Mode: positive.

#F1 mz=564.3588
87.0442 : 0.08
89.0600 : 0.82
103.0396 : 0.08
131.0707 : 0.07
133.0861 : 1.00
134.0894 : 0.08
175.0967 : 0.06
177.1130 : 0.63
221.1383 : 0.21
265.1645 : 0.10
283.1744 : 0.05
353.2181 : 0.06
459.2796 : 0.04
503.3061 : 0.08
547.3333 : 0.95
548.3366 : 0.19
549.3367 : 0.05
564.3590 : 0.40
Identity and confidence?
Level 3: C24H50O13 | [M+NH4]+ | dodecaethylene glycol or isomer | OCCOCCOCCOCCOCCOCCOCCOCCOCCOCCOCCOCCO. (Organic oxygen compounds > Organooxygen compounds). tR 2.5 min.
Peak assignments: m/z 87.0442 C4H7O2+; m/z 89.0600 C4H9O2+; m/z 131.0707 C6H11O3+; m/z 133.0861 C6H13O3+; m/z 175.0967 C8H15O4+; m/z 177.1130 C8H17O4+; m/z 221.1383 C10H21O5+; m/z 265.1645 C12H25O6+; m/z 503.3061 C22H47O12+ (loss of C2H7NO); m/z 547.3333 C24H51O13+ (loss of NH3); m/z 564.3590 C24H54NO13+ precursor

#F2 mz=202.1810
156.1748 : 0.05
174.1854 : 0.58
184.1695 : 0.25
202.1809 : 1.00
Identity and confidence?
C11H24NO2+; most likely C11H23NO2 as [M+H]+. No structure assigned. tR 3.2 min.
Peak assignments: m/z 156.1748 C10H22N+ (loss of CH2O2); m/z 174.1854 C10H24NO+ (loss of CO); m/z 184.1695 C11H22NO+ (loss of H2O); m/z 202.1809 C11H24NO2+ precursor
Chance of each structure for C11H23NO2 [M+H]+: CCCCCCCCN(C=O)CCO (in silico) (18%); other (82%)

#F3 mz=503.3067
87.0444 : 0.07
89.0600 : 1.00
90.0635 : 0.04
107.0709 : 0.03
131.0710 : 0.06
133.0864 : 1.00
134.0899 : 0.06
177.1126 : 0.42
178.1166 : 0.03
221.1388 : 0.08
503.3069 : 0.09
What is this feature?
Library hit: undecaethylene glycol; C22H46O12; [M+H]+; OCCOCCOCCOCCOCCOCCOCCOCCOCCOCCOCCO. Class: Organooxygen compounds. tR 2.4 min.
Peak assignments: m/z 87.0444 C4H7O2+; m/z 89.0600 C4H9O2+ from *CCOCCO; m/z 107.0709 C4H11O3+ from *OCCOCCO; m/z 131.0710 C6H11O3+; m/z 133.0864 C6H13O3+ from *CCOCCOCCO; m/z 177.1126 C8H17O4+ from *CCOCCOCCOCCO; m/z 221.1388 C10H21O5+ from *CCOCCOCCOCCOCCO; m/z 503.3069 C22H47O12+ precursor

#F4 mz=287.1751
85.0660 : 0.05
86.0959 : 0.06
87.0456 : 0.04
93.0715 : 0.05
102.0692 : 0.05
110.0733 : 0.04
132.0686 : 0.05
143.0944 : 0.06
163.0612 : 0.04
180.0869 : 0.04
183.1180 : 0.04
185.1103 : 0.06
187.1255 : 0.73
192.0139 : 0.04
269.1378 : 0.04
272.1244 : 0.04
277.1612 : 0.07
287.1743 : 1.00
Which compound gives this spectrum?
Unassigned. tR 2.7 min.

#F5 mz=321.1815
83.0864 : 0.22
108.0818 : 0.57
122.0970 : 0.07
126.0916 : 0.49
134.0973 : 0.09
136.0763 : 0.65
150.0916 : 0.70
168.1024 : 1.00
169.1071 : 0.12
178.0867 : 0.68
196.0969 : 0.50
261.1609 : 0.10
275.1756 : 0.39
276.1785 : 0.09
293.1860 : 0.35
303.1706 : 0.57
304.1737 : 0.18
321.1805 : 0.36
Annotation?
C17H25N2O4+; most likely C17H24N2O4 as [M+H]+. No structure assigned. tR 2.7 min.
Peak assignments: m/z 83.0864 C6H11+; m/z 108.0818 C7H10N+; m/z 122.0970 C8H12N+ (loss of C9H13NO4); m/z 126.0916 C7H12NO+ (loss of C10H13NO3); m/z 134.0973 C9H12N+ (loss of C8H13NO4); m/z 136.0763 C8H10NO+ (loss of C9H15NO3); m/z 150.0916 C9H12NO+ (loss of C8H13NO3); m/z 168.1024 C9H14NO2+ (loss of C8H11NO2); m/z 178.0867 C10H12NO2+ (loss of C7H13NO2); m/z 196.0969 C10H14NO3+ (loss of C7H11NO); m/z 261.1609 C15H21N2O2+ (loss of C2H4O2); m/z 275.1756 C16H23N2O2+ (loss of CH2O2); m/z 293.1860 C16H25N2O3+ (loss of CO); m/z 303.1706 C17H23N2O3+ (loss of H2O); m/z 321.1805 C17H25N2O4+ precursor

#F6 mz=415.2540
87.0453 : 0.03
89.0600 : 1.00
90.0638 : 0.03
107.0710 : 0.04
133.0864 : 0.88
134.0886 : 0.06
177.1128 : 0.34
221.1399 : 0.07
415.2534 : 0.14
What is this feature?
Neutral formula C18H38O10 ([M+H]+); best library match Nonaethylene glycol, SMILES OCCOCCOCCOCCOCCOCCOCCOCCOCCO. A positional isomer or stereoisomer could give the same spectrum. Class: Organic oxygen compounds / Organooxygen compounds. tR 2.2 min.
Peak assignments: m/z 87.0453 C4H7O2+; m/z 89.0600 C4H9O2+ from *CCOCCO; m/z 107.0710 C4H11O3+ from *OCCOCCO; m/z 133.0864 C6H13O3+ from *CCOCCOCCO; m/z 177.1128 C8H17O4+ from *CCOCCOCCOCCO; m/z 221.1399 C10H21O5+ from *CCOCCOCCOCCOCCO; m/z 415.2534 C18H39O10+ precursor

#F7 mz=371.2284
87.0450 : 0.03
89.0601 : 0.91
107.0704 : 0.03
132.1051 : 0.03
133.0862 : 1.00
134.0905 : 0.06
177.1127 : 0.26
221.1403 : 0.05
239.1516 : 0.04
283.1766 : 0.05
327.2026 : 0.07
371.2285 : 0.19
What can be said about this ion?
Composition C16H35O9+; not identified further. Class: Organooxygen compounds. tR 2.2 min.
Peak assignments: m/z 89.0601 C4H9O2+; m/z 133.0862 C6H13O3+; m/z 177.1127 C8H17O4+ (loss of C8H18O5); m/z 221.1403 C10H21O5+ (loss of C6H14O4); m/z 283.1766 C12H27O7+ (loss of C4H8O2); m/z 327.2026 C14H31O8+ (loss of C2H4O); m/z 371.2285 C16H35O9+ precursor

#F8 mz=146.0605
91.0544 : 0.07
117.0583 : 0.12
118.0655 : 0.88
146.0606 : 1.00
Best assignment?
Composition C9H8NO+; not identified further. tR 2.6 min.
Peak assignments: m/z 91.0544 C7H7+ (loss of C2HNO); m/z 117.0583 C8H7N+•; m/z 118.0655 C8H8N+ (loss of CO)

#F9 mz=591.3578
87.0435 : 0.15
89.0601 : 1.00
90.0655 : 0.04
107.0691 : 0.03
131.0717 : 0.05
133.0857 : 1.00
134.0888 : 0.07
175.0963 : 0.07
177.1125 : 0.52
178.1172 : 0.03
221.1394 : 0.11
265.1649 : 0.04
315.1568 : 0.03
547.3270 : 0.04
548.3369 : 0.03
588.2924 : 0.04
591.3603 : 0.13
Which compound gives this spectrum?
HO-PEG13-OH, C26H54O14, [M+H]+, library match (level 2). SMILES OCCOCCOCCOCCOCCOCCOCCOCCOCCOCCOCCOCCOCCO. tR 2.4 min.
Peak assignments: m/z 87.0435 C4H7O2+; m/z 89.0601 C4H9O2+ from *CCOCCO; m/z 131.0717 C6H11O3+; m/z 133.0857 C6H13O3+ from *CCOCCOCCO; m/z 175.0963 C8H15O4+; m/z 177.1125 C8H17O4+ from *CCOCCOCCOCCO; m/z 221.1394 C10H21O5+ from *CCOCCOCCOCCOCCO; m/z 265.1649 C12H25O6+ from *CCOCCOCCOCCOCCOCCO; m/z 591.3603 C26H55O14+ precursor

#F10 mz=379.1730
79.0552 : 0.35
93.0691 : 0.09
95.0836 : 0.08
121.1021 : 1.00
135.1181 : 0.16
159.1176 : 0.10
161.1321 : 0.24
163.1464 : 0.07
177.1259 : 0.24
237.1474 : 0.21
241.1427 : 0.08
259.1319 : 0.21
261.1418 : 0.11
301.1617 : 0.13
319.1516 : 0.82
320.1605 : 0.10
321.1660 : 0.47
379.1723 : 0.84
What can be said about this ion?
C18H28NaO7+; most likely C18H28O7 as [M+Na]+. No structure assigned. Class: Carboxylic acids and derivatives. tR 3.2 min.
Peak assignments: m/z 79.0552 C6H7+; m/z 121.1021 C9H13+; m/z 135.1181 C10H15+; m/z 159.1176 C12H15+; m/z 177.1259 C10H18NaO+; m/z 237.1474 C12H22NaO3+ (loss of C6H6O4); m/z 241.1427 C11H22NaO4+ (loss of C7H6O3); m/z 259.1319 C14H20NaO3+ (loss of C4H8O4); m/z 319.1516 C16H24NaO5+ (loss of C2H4O2); m/z 320.1605 C16H25NaO5+•; m/z 379.1723 C18H28NaO7+ precursor

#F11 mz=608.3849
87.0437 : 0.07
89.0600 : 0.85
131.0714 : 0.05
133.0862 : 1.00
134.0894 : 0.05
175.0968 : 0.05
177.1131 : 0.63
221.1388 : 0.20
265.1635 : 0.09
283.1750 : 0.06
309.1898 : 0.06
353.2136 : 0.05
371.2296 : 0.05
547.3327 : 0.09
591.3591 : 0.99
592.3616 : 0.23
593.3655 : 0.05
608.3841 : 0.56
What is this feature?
Formula C26H54O14, ion [M+NH4]+. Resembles HO-PEG13-OH (OCCOCCOCCOCCOCCOCCOCCOCCOCCOCCOCCOCCOCCO) but not peak for peak; possibly an isomer. tR 2.5 min.
Peak assignments: m/z 87.0437 C4H7O2+; m/z 89.0600 C4H9O2+; m/z 133.0862 C6H13O3+; m/z 177.1131 C8H17O4+; m/z 221.1388 C10H21O5+; m/z 608.3841 C26H58NO14+ precursor

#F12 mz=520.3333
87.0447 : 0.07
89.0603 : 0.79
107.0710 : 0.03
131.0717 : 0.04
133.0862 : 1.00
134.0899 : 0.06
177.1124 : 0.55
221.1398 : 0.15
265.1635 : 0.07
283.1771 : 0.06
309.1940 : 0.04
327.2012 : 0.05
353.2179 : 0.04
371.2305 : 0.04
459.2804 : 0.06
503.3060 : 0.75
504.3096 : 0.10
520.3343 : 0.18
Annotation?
[M+NH4]+ of C22H46O12. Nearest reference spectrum undecaethylene glycol, OCCOCCOCCOCCOCCOCCOCCOCCOCCOCCOCCO; the fit is partial, so an isomer is as likely. Belongs to Organic oxygen compounds / Organooxygen compounds. tR 2.4 min.
Peak assignments: m/z 87.0447 C4H7O2+; m/z 89.0603 C4H9O2+; m/z 131.0717 C6H11O3+; m/z 133.0862 C6H13O3+; m/z 177.1124 C8H17O4+; m/z 221.1398 C10H21O5+; m/z 503.3060 C22H47O12+ (loss of NH3); m/z 520.3343 C22H50NO12+ precursor

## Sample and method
Organism or sample type: Homo sapiens
Acquired on: maXis
Preparation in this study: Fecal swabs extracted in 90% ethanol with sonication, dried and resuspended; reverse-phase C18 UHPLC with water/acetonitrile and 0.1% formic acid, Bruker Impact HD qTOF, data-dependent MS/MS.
Material: feces (swab extract)
Extract: 90% ethanol
Study: AMG 500 09202016
MassIVE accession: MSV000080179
